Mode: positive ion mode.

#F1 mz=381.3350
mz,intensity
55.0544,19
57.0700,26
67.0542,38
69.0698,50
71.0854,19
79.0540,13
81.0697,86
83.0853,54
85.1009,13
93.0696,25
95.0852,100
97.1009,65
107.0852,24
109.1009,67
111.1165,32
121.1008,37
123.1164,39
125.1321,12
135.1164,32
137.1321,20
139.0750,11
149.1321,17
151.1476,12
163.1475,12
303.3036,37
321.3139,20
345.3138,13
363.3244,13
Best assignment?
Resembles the [M+H]+ spectrum of FA 22:1 (m/z 339.3258); the precursor differs by +C2H2O. (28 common, 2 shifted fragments) That gives C24H44O3 ([M+H]+). Probably an acetyl group added; the site is not known. The scaffold is a hypothesis. RT 9.5 min.
Assigned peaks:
  55.0544: C4H7+
  57.0700: C4H9+
  67.0542: C5H7+
  69.0698: C5H9+
  71.0854: C5H11+
  79.0540: C6H7+
  81.0697: C6H9+
  83.0853: C6H11+
  85.1009: C6H13+
  93.0696: C7H9+
  95.0852: C7H11+
  97.1009: C7H13+
  107.0852: C8H11+
  109.1009: C8H13+
  111.1165: C8H15+
  121.1008: C9H13+
  123.1164: C9H15+
  125.1321: C9H17+
  135.1164: C10H15+
  137.1321: C10H17+
  139.0750: C8H11O2+
  149.1321: C11H17+
  151.1476: C11H19+
  163.1475: C12H19+
  303.3036: C22H39+
  321.3139: C22H41O+
  345.3138: C24H41O+
  363.3244: C24H43O2+

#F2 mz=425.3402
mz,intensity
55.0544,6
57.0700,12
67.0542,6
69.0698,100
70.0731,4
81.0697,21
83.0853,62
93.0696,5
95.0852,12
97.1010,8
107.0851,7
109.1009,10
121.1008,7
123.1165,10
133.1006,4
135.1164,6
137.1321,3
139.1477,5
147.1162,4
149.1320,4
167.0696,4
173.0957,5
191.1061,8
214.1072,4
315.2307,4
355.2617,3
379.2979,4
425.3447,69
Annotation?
Not annotated. RT 9.0 min.

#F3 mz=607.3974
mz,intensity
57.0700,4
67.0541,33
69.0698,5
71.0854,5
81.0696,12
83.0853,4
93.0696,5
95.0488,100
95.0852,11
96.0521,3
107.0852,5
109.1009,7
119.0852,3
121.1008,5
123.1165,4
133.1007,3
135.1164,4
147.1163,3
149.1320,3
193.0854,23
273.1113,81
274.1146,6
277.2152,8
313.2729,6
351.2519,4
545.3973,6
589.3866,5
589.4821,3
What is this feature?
Ion formula probably C38H55O6+. RT 9.0 min.
Assigned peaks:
  67.0541: C5H7+
  69.0698: C5H9+
  71.0854: C5H11+
  81.0696: C6H9+
  93.0696: C7H9+
  95.0488: C6H7O+
  95.0852: C7H11+
  107.0852: C8H11+
  109.1009: C8H13+
  121.1008: C9H13+
  193.0854: C11H13O3+
  273.1113: C16H17O4+
  277.2152: C18H29O2+
  313.2729: C19H37O3+
  351.2519: C21H35O4+
  545.3973: C37H53O3+
  589.3866: C38H53O5+

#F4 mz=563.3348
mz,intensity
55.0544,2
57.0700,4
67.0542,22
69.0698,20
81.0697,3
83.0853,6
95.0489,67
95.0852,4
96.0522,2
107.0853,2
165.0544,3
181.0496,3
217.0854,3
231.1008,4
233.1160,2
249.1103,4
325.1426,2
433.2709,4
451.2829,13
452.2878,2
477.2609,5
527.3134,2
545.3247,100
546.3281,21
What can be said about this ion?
Composition C35H47O6+; not identified further. RT 8.9 min.
Assigned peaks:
  67.0542: C5H7+
  69.0698: C5H9+
  83.0853: C6H11+
  95.0489: C6H7O+
  451.2829: C29H39O4+
  477.2609: C30H37O5+
  545.3247: C35H45O5+

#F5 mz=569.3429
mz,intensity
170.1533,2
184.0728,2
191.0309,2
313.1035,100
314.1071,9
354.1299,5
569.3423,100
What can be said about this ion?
C32H50NaO7+; most likely C32H50O7 as [M+Na]+. No structure assigned. RT 9.0 min.
Assigned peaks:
  313.1035: C16H18NaO5+
  569.3423: C32H50NaO7+ (precursor)

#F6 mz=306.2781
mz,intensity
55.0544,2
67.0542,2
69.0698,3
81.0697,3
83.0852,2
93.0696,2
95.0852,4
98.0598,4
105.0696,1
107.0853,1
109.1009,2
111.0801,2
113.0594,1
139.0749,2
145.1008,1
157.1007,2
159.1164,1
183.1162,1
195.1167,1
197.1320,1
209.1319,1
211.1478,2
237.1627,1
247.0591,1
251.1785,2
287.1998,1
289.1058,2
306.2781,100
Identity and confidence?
Composition C20H36NO+; not identified further. RT 8.9 min.
Assigned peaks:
  55.0544: C4H7+
  67.0542: C5H7+
  69.0698: C5H9+
  81.0697: C6H9+
  83.0852: C6H11+
  93.0696: C7H9+
  95.0852: C7H11+
  98.0598: C5H8NO+
  105.0696: C8H9+
  107.0853: C8H11+
  109.1009: C8H13+
  111.0801: C7H11O+
  145.1008: C11H13+
  157.1007: C12H13+
  159.1164: C12H15+
  306.2781: C20H36NO+ (precursor)

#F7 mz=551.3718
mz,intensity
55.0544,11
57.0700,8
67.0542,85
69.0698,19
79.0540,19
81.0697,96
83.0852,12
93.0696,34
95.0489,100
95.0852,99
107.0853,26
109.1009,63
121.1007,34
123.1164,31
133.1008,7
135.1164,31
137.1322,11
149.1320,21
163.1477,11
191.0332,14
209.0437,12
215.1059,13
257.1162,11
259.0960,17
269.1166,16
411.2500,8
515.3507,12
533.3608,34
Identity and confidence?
Ion formula probably C35H51O5+. RT 9.5 min.
Assigned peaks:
  55.0544: C4H7+
  57.0700: C4H9+
  67.0542: C5H7+
  69.0698: C5H9+
  79.0540: C6H7+
  81.0697: C6H9+
  83.0852: C6H11+
  93.0696: C7H9+
  95.0489: C6H7O+
  95.0852: C7H11+
  107.0853: C8H11+
  109.1009: C8H13+
  121.1007: C9H13+
  123.1164: C9H15+
  133.1008: C10H13+
  135.1164: C10H15+
  137.1322: C10H17+
  149.1320: C11H17+
  163.1477: C12H19+
  191.0332: C10H7O4+
  209.0437: C10H9O5+
  215.1059: C14H15O2+
  257.1162: C16H17O3+
  259.0960: C15H15O4+
  269.1166: C17H17O3+
  515.3507: C35H47O3+
  533.3608: C35H49O4+

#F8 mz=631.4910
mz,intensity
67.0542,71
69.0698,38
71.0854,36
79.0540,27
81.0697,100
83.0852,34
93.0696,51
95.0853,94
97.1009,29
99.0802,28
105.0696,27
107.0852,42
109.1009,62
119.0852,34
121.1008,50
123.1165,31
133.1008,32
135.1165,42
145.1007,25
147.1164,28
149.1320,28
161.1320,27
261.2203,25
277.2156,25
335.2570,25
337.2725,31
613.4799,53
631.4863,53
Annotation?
No confident match or formula. RT 9.3 min.

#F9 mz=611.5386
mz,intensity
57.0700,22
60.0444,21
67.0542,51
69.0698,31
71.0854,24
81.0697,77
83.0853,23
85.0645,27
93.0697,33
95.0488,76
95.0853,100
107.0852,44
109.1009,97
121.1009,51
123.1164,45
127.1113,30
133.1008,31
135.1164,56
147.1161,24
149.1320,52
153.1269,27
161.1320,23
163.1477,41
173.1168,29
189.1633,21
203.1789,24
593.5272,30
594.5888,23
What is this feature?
Ion C41H71O3+; neutral C41H70O3, RDBE 7; structure open. RT 9.6 min.
Assigned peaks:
  57.0700: C4H9+
  67.0542: C5H7+
  69.0698: C5H9+
  71.0854: C5H11+
  81.0697: C6H9+
  83.0853: C6H11+
  85.0645: C5H9O+
  93.0697: C7H9+
  95.0488: C6H7O+
  95.0853: C7H11+
  107.0852: C8H11+
  109.1009: C8H13+
  121.1009: C9H13+
  123.1164: C9H15+
  127.1113: C8H15O+
  133.1008: C10H13+
  135.1164: C10H15+
  147.1161: C11H15+
  149.1320: C11H17+
  153.1269: C10H17O+
  161.1320: C12H17+
  163.1477: C12H19+
  173.1168: C9H17O3+
  189.1633: C14H21+
  203.1789: C15H23+
  593.5272: C41H69O2+

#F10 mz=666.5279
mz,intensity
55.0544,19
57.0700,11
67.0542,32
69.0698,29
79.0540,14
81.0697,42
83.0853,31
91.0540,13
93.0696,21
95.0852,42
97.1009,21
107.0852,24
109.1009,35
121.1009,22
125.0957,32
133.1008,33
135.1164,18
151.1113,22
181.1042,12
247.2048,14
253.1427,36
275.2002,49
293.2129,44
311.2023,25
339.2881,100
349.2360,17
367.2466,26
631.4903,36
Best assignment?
Composition C39H72NO7+; not identified further. RT 10.0 min.
Assigned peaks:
  55.0544: C4H7+
  57.0700: C4H9+
  67.0542: C5H7+
  69.0698: C5H9+
  79.0540: C6H7+
  81.0697: C6H9+
  83.0853: C6H11+
  91.0540: C7H7+
  93.0696: C7H9+
  95.0852: C7H11+
  97.1009: C7H13+
  107.0852: C8H11+
  109.1009: C8H13+
  121.1009: C9H13+
  125.0957: C8H13O+
  133.1008: C10H13+
  135.1164: C10H15+
  151.1113: C10H15O+
  247.2048: C17H27O+
  253.1427: C14H21O4+
  275.2002: C18H27O2+
  293.2129: C21H27N+•
  339.2881: C21H39O3+
  349.2360: C21H33O4+
  367.2466: C21H35O5+
  631.4903: C39H67O6+

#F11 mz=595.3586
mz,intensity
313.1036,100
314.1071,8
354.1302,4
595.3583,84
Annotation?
C34H52NaO7+; most likely C34H52O7 as [M+Na]+. No structure assigned. RT 9.1 min.
Assigned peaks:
  313.1036: C16H18NaO5+
  595.3583: C34H52NaO7+ (precursor)

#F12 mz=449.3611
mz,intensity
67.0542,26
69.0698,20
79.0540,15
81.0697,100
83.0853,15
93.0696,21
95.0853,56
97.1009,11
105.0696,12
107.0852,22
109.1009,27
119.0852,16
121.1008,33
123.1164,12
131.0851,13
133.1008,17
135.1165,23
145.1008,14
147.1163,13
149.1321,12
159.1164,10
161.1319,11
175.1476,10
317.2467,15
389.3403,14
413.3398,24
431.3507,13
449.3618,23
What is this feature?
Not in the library, but it fragments like Panaxatriol (CC1(C)CCCC(C)(C2CCC3(C)C2C(O)CC2C4(C)CCC(O)C(C)(C)C4C(O)CC23C)O1) offset by -28.0313 = -C2H4. (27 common, 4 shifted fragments) So [M+H]+ of C28H48O4. Treat the relationship as a lead only. RT 8.9 min.
Assigned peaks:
  67.0542: C5H7+
  69.0698: C5H9+
  79.0540: C6H7+
  81.0697: C6H9+
  83.0853: C6H11+
  93.0696: C7H9+
  95.0853: C7H11+
  105.0696: C8H9+
  107.0852: C8H11+
  109.1009: C8H13+
  119.0852: C9H11+
  121.1008: C9H13+
  123.1164: C9H15+
  131.0851: C10H11+
  133.1008: C10H13+
  135.1165: C10H15+
  145.1008: C11H13+
  147.1163: C11H15+
  149.1321: C11H17+
  159.1164: C12H15+
  161.1319: C12H17+
  175.1476: C13H19+
  449.3618: C28H49O4+ (precursor)

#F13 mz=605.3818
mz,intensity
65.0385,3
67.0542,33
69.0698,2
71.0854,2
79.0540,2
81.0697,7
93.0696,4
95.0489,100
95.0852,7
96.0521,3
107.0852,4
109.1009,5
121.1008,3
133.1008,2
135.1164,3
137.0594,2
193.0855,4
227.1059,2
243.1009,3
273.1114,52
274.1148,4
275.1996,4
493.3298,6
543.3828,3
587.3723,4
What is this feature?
Composition C38H53O6+; not identified further. RT 9.6 min.
Assigned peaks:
  67.0542: C5H7+
  81.0697: C6H9+
  95.0489: C6H7O+
  95.0852: C7H11+
  109.1009: C8H13+
  193.0855: C11H13O3+
  273.1114: C16H17O4+
  275.1996: C18H27O2+
  493.3298: C32H45O4+

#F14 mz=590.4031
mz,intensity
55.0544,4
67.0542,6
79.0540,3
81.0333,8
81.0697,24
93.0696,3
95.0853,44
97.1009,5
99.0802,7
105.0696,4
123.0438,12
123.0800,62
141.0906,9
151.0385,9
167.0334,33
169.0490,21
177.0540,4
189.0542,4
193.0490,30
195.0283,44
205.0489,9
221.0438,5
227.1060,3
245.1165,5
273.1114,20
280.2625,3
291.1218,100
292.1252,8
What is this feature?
C34H56NO7+; most likely C34H52O7 as [M+NH4]+. No structure assigned. Likely class: Macrolides and analogues. RT 9.1 min.
Assigned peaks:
  67.0542: C5H7+
  81.0333: C5H5O+
  81.0697: C6H9+
  95.0853: C7H11+
  97.1009: C7H13+
  99.0802: C6H11O+
  123.0438: C7H7O2+
  123.0800: C8H11O+
  141.0906: C8H13O2+
  151.0385: C8H7O3+
  167.0334: C8H7O4+
  169.0490: C8H9O4+
  177.0540: C10H9O3+
  193.0490: C10H9O4+
  195.0283: C9H7O5+
  205.0489: C11H9O4+
  221.0438: C11H9O5+
  245.1165: C15H17O3+
  273.1114: C16H17O4+
  291.1218: C16H19O5+

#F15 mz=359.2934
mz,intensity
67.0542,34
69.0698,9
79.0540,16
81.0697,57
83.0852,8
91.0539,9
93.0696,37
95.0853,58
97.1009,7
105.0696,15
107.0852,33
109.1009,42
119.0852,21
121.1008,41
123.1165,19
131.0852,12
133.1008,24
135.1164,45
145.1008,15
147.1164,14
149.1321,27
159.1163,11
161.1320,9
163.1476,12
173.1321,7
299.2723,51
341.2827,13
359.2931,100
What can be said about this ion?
Lithocholic acid, C24H40O3, [M+H-H2O]+, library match (level 2). SMILES CC(CCC(=O)O)C1CCC2C3CCC4CC(O)CCC4(C)C3CCC12C. RT 8.9 min.
Assigned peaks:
  67.0542: C5H7+
  69.0698: C5H9+
  79.0540: C6H7+
  81.0697: C6H9+
  83.0852: C6H11+
  91.0539: C7H7+
  93.0696: C7H9+
  95.0853: C7H11+
  97.1009: C7H13+
  105.0696: C8H9+
  107.0852: C8H11+
  109.1009: C8H13+
  119.0852: C9H11+
  121.1008: C9H13+
  123.1165: C9H15+
  133.1008: C10H13+
  135.1164: C10H15+
  145.1008: C11H13+
  147.1164: C11H15+
  149.1321: C11H17+
  159.1163: C12H15+
  161.1320: C12H17+
  163.1476: C12H19+
  341.2827: C24H37O+
  359.2931: C24H39O2+ (precursor)

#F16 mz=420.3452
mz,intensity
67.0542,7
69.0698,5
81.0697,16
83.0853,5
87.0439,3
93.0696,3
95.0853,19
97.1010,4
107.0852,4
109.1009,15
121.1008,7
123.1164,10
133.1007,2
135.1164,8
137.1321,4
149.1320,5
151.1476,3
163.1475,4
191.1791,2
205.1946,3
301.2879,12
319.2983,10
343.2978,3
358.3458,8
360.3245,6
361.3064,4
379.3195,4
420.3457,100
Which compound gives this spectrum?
Composition C26H46NO3+; not identified further. RT 9.2 min.
Assigned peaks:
  67.0542: C5H7+
  69.0698: C5H9+
  81.0697: C6H9+
  83.0853: C6H11+
  87.0439: C4H7O2+
  93.0696: C7H9+
  95.0853: C7H11+
  97.1010: C7H13+
  107.0852: C8H11+
  109.1009: C8H13+
  121.1008: C9H13+
  123.1164: C9H15+
  133.1007: C10H13+
  135.1164: C10H15+
  137.1321: C10H17+
  149.1320: C11H17+
  151.1476: C11H19+
  163.1475: C12H19+
  191.1791: C14H23+
  205.1946: C15H25+
  301.2879: C22H37+
  319.2983: C22H39O+
  343.2978: C24H39O+
  358.3458: C25H44N+
  360.3245: C24H42NO+
  379.3195: C24H43O3+
  420.3457: C26H46NO3+ (precursor)

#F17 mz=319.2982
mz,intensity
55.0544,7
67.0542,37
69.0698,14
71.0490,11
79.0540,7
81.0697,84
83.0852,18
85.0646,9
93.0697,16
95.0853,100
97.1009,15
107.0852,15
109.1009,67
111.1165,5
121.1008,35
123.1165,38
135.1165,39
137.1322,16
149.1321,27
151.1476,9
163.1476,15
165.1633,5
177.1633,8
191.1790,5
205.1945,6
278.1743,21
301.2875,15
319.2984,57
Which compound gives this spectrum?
Composition C22H39O+; not identified further. Likely class: Fatty Acyls. RT 9.2 min.
Assigned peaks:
  55.0544: C4H7+
  67.0542: C5H7+
  69.0698: C5H9+
  71.0490: C4H7O+
  79.0540: C6H7+
  81.0697: C6H9+
  83.0852: C6H11+
  85.0646: C5H9O+
  93.0697: C7H9+
  95.0853: C7H11+
  97.1009: C7H13+
  107.0852: C8H11+
  109.1009: C8H13+
  111.1165: C8H15+
  121.1008: C9H13+
  123.1165: C9H15+
  135.1165: C10H15+
  137.1322: C10H17+
  149.1321: C11H17+
  151.1476: C11H19+
  163.1476: C12H19+
  165.1633: C12H21+
  177.1633: C13H21+
  191.1790: C14H23+
  205.1945: C15H25+
  301.2875: C22H37+
  319.2984: C22H39O+ (precursor)

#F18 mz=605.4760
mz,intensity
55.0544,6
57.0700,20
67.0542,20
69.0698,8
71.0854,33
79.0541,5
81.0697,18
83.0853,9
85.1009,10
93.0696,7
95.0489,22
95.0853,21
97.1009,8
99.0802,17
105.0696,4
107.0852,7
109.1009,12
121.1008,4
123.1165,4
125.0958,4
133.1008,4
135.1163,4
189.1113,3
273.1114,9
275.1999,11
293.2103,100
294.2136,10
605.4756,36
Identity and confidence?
Ion formula probably C37H65O6+. RT 9.9 min.
Assigned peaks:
  55.0544: C4H7+
  57.0700: C4H9+
  67.0542: C5H7+
  69.0698: C5H9+
  71.0854: C5H11+
  79.0541: C6H7+
  81.0697: C6H9+
  83.0853: C6H11+
  85.1009: C6H13+
  93.0696: C7H9+
  95.0489: C6H7O+
  95.0853: C7H11+
  97.1009: C7H13+
  99.0802: C6H11O+
  107.0852: C8H11+
  109.1009: C8H13+
  123.1165: C9H15+
  125.0958: C8H13O+
  273.1114: C16H17O4+
  275.1999: C18H27O2+
  293.2103: C18H29O3+
  605.4756: C37H65O6+ (precursor)

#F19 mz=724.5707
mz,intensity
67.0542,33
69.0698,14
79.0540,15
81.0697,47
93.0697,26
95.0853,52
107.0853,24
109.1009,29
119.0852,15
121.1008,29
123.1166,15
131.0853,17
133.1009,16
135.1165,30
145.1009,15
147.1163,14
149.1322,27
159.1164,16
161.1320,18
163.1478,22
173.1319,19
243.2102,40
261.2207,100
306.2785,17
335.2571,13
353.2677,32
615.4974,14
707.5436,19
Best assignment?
Level 4: C42H78NO8+. RT 9.4 min.
Assigned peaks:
  67.0542: C5H7+
  69.0698: C5H9+
  79.0540: C6H7+
  81.0697: C6H9+
  93.0697: C7H9+
  95.0853: C7H11+
  107.0853: C8H11+
  109.1009: C8H13+
  119.0852: C9H11+
  121.1008: C9H13+
  123.1166: C9H15+
  131.0853: C10H11+
  133.1009: C10H13+
  135.1165: C10H15+
  145.1009: C11H13+
  147.1163: C11H15+
  149.1322: C11H17+
  159.1164: C12H15+
  161.1320: C12H17+
  163.1478: C12H19+
  173.1319: C13H17+
  243.2102: C18H27+
  261.2207: C18H29O+
  306.2785: C20H36NO+
  335.2571: C21H35O3+
  353.2677: C21H37O4+
  615.4974: C39H67O5+
  707.5436: C42H75O8+

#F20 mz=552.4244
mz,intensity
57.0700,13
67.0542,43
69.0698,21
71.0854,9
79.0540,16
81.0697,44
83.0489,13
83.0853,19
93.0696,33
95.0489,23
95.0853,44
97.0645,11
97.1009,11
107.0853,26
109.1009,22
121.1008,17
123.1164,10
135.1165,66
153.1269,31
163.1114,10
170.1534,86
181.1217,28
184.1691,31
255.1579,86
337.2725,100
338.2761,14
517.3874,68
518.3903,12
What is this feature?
Composition C32H58NO6+; not identified further. RT 9.0 min.
Assigned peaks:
  57.0700: C4H9+
  67.0542: C5H7+
  69.0698: C5H9+
  71.0854: C5H11+
  79.0540: C6H7+
  81.0697: C6H9+
  83.0489: C5H7O+
  83.0853: C6H11+
  93.0696: C7H9+
  95.0489: C6H7O+
  95.0853: C7H11+
  97.0645: C6H9O+
  97.1009: C7H13+
  107.0853: C8H11+
  109.1009: C8H13+
  121.1008: C9H13+
  123.1164: C9H15+
  135.1165: C10H15+
  153.1269: C10H17O+
  163.1114: C11H15O+
  170.1534: C10H20NO+
  181.1217: C11H17O2+
  184.1691: C11H22NO+
  255.1579: C14H23O4+
  337.2725: C21H37O3+
  517.3874: C32H53O5+

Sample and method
Study organism: Alternaria
Instrument: Q Exactive
Preparation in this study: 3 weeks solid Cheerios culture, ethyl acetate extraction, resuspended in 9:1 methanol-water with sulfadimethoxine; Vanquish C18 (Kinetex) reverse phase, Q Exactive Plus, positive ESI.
Extract: ethyl acetate
Method: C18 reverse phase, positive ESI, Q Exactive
Time: 3 weeks
Material: fungal culture extract
Study: Chemical and Genetic Fungal Diversity
